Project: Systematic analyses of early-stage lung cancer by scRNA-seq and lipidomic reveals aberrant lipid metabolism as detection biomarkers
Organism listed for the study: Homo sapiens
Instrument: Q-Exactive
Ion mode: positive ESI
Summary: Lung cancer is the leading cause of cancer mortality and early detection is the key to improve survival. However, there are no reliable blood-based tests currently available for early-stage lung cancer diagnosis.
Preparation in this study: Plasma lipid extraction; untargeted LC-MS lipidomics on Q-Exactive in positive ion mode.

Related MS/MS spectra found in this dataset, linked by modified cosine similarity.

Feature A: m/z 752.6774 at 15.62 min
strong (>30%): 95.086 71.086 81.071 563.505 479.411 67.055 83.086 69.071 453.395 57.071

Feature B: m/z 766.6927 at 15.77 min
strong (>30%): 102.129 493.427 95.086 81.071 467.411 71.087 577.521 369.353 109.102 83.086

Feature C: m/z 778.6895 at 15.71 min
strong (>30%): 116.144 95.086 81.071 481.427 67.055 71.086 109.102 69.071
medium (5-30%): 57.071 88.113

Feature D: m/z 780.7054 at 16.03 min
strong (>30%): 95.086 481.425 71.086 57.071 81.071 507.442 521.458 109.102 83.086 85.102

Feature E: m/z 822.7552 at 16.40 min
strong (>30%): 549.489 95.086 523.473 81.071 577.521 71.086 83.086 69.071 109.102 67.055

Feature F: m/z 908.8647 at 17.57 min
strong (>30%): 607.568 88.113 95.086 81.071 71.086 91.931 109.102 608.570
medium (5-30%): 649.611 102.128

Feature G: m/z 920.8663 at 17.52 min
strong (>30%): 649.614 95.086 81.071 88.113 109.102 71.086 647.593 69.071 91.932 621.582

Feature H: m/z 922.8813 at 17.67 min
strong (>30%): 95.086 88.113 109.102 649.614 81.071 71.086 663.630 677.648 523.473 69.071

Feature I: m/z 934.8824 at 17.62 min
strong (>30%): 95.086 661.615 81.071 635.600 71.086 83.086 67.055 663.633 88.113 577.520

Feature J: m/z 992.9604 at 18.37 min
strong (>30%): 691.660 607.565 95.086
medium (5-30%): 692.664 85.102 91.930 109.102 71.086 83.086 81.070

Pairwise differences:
I - E: 112.127 (+C8H16)
E - D: 42.050 (+C3H6)
G - E: 98.111 (+C7H14)
H - E: 100.126 (+C7H16)
D - A: 28.028 (+C2H4)
D - C: 2.016 (+H2)
G - F: 12.002 (+C)
B - A: 14.015 (+CH2)
J - F: 84.096 (+C6H12)

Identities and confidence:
E: triacylglycerol; TG 48:1; C51H96O6; [M+NH4]+.
I: Composition C59H116NO6+; not identified further.
D: Composition C48H94NO6+; not identified further.
G: Composition C58H114NO6+; not identified further.
H: Composition C58H116NO6+; not identified further.
A: Fragments: 563.505 C36H67O4+, 95.086 C7H11+, 81.071 C6H9+, 71.086 C5H11+. Composition C46H90NO6+; not identified further. (p = 0.99)
C: Composition C48H92NO6+; not identified further. Likely class: Glycerolipids.
F: Composition C57H114NO6+; not identified further. Likely class: Glycerolipids.
B: Composition C47H92NO6+; not identified further.
J: Level 3: TG 60:0 | C63H122O6 | [M+NH4]+.
